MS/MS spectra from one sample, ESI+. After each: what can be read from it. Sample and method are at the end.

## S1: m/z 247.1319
91.0535 (4) = C7H7+ | 105.0690 (3) | 107.0483 (12) = C7H7O+ | 117.0690 (21) = C9H9+ | 119.0846 (6) = C9H11+ | 145.1002 (67) = C11H13+ |
155.0846 (23) = C12H11+ (C3H8O3 lost) | 163.0743 (56) = C10H11O2+ (C5H8O lost) | 173.0950 (100) = C12H13O+ (C3H6O2 lost) | 173.1313 (4) = C13H17+ (C2H2O3 lost) | 191.1056 (34) = C12H15O2+ (C3H4O lost) | 219.1004 (53) = C13H15O3+ (C2H4 lost) |
219.1375 (4) | 247.1317 (11) = C15H19O3+ precursor
Identity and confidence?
Ion formula C15H19O3+; adduct and structure open. Confidence 1.00. RT 754 s.

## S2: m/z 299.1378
197.1061 (5) = C13H13N2+ | 198.1135 (3) = C13H14N2+• | 211.1216 (7) = C14H15N2+ (C3H4O3 lost) | 212.1295 (11) = C14H16N2+• | 225.1009 (14) = C14H13N2O+ (C3H6O2 lost) | 226.1084 (4) = C14H14N2O+• |
239.1163 (14) = C15H15N2O+ (C2H4O2 lost) | 240.1241 (9) = C15H16N2O+• | 254.1154 (2) = C16H16NO2+ (CH3NO lost) | 255.1118 (3) = C15H15N2O2+ (C2H4O lost) | 257.1269 (8) = C15H17N2O2+ (C2H2O lost) | 271.1425 (21) = C16H19N2O2+ (CO lost) |
284.1140 (4) = C16H16N2O3+• | 299.1373 (100) = C17H19N2O3+ precursor
Annotation?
C17H19N2O3+; most likely C17H18N2O3 as [M+H]+. No structure assigned. Confidence 0.80. RT 754 s.

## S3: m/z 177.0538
79.0535 (34) = C6H7+ (C4H2O3 lost) | 80.0488 (31) | 91.0534 (91) = C7H7+ (C3H2O3 lost) | 93.0691 (51) = C7H9+ (C3O3 lost) | 105.0690 (57) = C8H9+ (C2O3 lost) | 107.0847 (39) |
117.0689 (96) | 119.0844 (26) | 121.0638 (88) = C8H9O+ (C2O2 lost) | 121.1003 (33) | 131.0845 (62) | 135.0796 (26) |
149.0223 (100) = C8H5O3+ (C2H4 lost) | 177.0548 (25) = C10H9O3+ precursor
Identity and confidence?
Ion formula C10H9O3+; adduct and structure open. Confidence 1.00. RT 753 s.

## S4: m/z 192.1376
51.9396 (11) | 69.9502 (5) | 72.0437 (9) = C3H6NO+ | 91.0535 (15) = C7H7+ | 92.0567 (4) | 100.0749 (6) = C5H10NO+ (C7H8 lost) |
103.0534 (4) = C8H7+ (C4H11NO lost) | 109.0640 (11) = C7H9O+ (C5H9N lost) | 118.0725 (11) | 119.0482 (100) = C8H7O+ (C4H11N lost) | 145.9654 (6) | 146.0938 (5) |
146.1044 (6) | 192.1372 (32) = C12H18NO+ precursor
What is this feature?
Ion formula C12H18NO+; adduct and structure open. Likely class: Benzene and substituted derivatives. Confidence 1.00. RT 752 s.

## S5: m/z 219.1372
55.0540 (12) = C4H7+ | 91.0537 (13) = C7H7+ | 95.0485 (21) = C6H7O+ | 105.0441 (8) | 105.0693 (19) = C8H9+ | 117.0692 (73) = C9H9+ |
118.0770 (8) | 119.0848 (5) = C9H11+ | 121.0641 (48) = C8H9O+ (C6H10O lost) | 131.0848 (17) = C10H11+ (C4H8O2 lost) | 145.0640 (9) = C10H9O+ (C4H10O lost) | 159.1160 (100) = C12H15+ (C2H4O2 lost) |
177.0902 (50) = C11H13O2+ (C3H6 lost) | 191.1058 (7) = C12H15O2+ (C2H4 lost)
Which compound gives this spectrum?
Ion formula C14H19O2+; adduct and structure open. Confidence 1.00. RT 752 s.

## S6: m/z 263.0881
55.0537 (17) = C4H7+ | 81.0692 (29) = C6H9+ | 93.0692 (24) = C7H9+ | 95.0848 (28) = C7H11+ | 107.0847 (19) = C8H11+ | 109.1003 (17) = C8H13+ |
119.0848 (16) = C9H11+ | 121.1001 (20) = C9H13+ | 133.1002 (17) = C10H13+ | 161.1316 (17) | 191.0839 (21) | 226.0530 (23) |
228.0504 (23) | 263.0872 (100) = C12H16NaO5+ precursor
Best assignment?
C12H16NaO5+; most likely C12H16O5 as [M+Na]+. No structure assigned. Confidence 0.94. RT 752 s.
Chance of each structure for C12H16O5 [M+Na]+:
CMPF, CCCc1oc(CCC(=O)O)c(C(=O)O)c1C 0.27
2-carboxyethyl-5-furanpentanoic acid, O=C(O)CCCCc1ccc(CCC(=O)O)o1 0.08
CCCC1CC2=C(C(O)O1)C(O)C1OC1C2=O 0.05
something else 0.60

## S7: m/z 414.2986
76.0386 (100) = C2H6NO2+ | 81.0691 (49) = C6H9+ | 91.0565 (52) | 107.0847 (46) = C8H11+ | 135.1159 (45) = C10H15+ | 147.1159 (47) = C11H15+ |
158.0801 (58) = C7H12NO3+ | 161.1315 (54) = C12H17+ | 201.1626 (69) = C15H21+ | 215.1782 (65) = C16H23+ | 321.2560 (62) = C24H33+ (C2H7NO3 lost) | 339.2666 (98) = C24H35O+ (C2H5NO2 lost) |
344.9756 (57) | 414.2985 (91) = C26H40NO3+ precursor
Which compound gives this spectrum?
Ion formula C26H40NO3+; adduct and structure open. Likely class: Steroids and steroid derivatives. Confidence 1.00. RT 753 s.

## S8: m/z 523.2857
57.0695 (11) = C4H9+ | 67.0537 (7) = C5H7+ | 71.0850 (7) = C5H11+ | 81.0697 (6) = C6H9+ | 85.0276 (18) = C4H5O2+ | 104.1060 (13) |
184.0723 (25) = C9H12O4+• | 185.0762 (6) | 329.2441 (10) = C22H33O2+ | 347.2540 (100) = C20H36NaO3+ | 363.1207 (6) | 400.9874 (5) |
465.2475 (8) | 505.2418 (14)
What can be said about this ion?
C26H44NaO9+; most likely C26H44O9 as [M+Na]+. No structure assigned. Confidence 0.93. RT 754 s.

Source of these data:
Source: Homo sapiens
Mass spectrometer: Orbitrap Fusion Lumos
Group: suite 2 material A
Material: plasma (NIST RM 8231 suite)
Method: C18 HSS T3, positive mode
Extract: cold ethanol protein precipitation
Dataset: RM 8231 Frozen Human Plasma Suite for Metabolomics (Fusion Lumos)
